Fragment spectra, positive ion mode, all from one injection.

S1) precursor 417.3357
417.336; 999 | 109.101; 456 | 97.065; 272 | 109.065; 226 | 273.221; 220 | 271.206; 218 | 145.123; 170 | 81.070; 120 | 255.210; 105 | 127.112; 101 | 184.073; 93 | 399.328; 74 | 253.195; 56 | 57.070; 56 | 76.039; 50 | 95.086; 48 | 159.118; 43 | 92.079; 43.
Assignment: Ion formula C27H45O3+; adduct and structure open. Class: Steroids and steroid derivatives. (p = 1.00). tR 15.6 min.
Assigned peaks: m/z 57.070 C4H9+; m/z 81.070 C6H9+; m/z 95.086 C7H11+; m/z 97.065 C6H9O+; m/z 109.065 C7H9O+; m/z 109.101 C8H13+; m/z 127.112 C8H15O+; m/z 145.123 C8H17O2+; m/z 255.210 C19H27+; m/z 271.206 C19H27O+; m/z 273.221 C19H29O+; m/z 417.336 C27H45O3+ (precursor)

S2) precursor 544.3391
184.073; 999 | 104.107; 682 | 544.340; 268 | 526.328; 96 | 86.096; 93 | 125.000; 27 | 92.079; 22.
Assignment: LPC 20:4, C28H50NO7P, [M+H]+; lysophosphatidylcholine by its class-specific fragments. The chain is known only by its carbons and double bonds. tR 15.8 min.
Assigned peaks: m/z 86.096 C5H12N+; m/z 104.107 C5H14NO+; m/z 184.073 C5H15NO4P+; m/z 526.328 C28H49NO6P+ (H2O lost); m/z 544.340 C28H51NO7P+ (precursor)

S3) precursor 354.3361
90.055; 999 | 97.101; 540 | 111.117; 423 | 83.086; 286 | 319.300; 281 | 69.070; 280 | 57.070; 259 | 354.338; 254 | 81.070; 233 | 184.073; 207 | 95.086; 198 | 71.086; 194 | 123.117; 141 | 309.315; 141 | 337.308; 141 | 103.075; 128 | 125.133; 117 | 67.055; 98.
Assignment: Ion formula C22H44NO2+; adduct and structure open. (p = 1.00). tR 15.8 min.
Assigned peaks: m/z 57.070 C4H9+; m/z 67.055 C5H7+; m/z 69.070 C5H9+; m/z 71.086 C5H11+; m/z 81.070 C6H9+; m/z 83.086 C6H11+; m/z 90.055 C3H8NO2+; m/z 95.086 C7H11+; m/z 97.101 C7H13+; m/z 103.075 C5H11O2+; m/z 111.117 C8H15+; m/z 123.117 C9H15+; m/z 125.133 C9H17+; m/z 309.315 C21H41O+ (CH3NO lost); m/z 319.300 C22H39O+ (H2O + NH3 lost); m/z 354.338 C22H44NO2+ (precursor)

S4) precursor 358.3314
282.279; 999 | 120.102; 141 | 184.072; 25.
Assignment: Likely formula C21H43NO3 ([M+H]+, ion C21H44NO3+). Class: Fatty Acyls. (p = 0.92). tR 15.9 min.
Assigned peaks: m/z 120.102 C5H14NO2+; m/z 282.279 C18H36NO+ (C3H8O2 lost)
Chance of each structure for C21H43NO3 [M+H]+: CCCCCCCCCCCCCCCC(=O)NCCOCCOC (in silico) (14%); none of these (86%)

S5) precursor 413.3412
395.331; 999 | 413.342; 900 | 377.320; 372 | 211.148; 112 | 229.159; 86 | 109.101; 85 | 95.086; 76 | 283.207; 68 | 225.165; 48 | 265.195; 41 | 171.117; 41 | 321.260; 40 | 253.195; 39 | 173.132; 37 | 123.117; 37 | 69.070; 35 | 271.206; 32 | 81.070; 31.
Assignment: Ion formula C28H45O2+; adduct and structure open. Class: Steroids and steroid derivatives. (p = 0.98). tR 15.9 min.
Assigned peaks: m/z 95.086 C7H11+; m/z 109.101 C8H13+; m/z 171.117 C13H15+; m/z 211.148 C16H19+; m/z 225.165 C17H21+; m/z 229.159 C16H21O+; m/z 377.320 C28H41+ (2 H2O lost); m/z 395.331 C28H43O+ (H2O lost); m/z 413.342 C28H45O2+ (precursor)

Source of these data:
Sample origin: Homo sapiens
Preparation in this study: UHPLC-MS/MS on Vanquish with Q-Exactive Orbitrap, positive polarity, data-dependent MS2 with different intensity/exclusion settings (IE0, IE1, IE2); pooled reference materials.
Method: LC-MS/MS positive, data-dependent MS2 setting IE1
Material: meconium
Dataset: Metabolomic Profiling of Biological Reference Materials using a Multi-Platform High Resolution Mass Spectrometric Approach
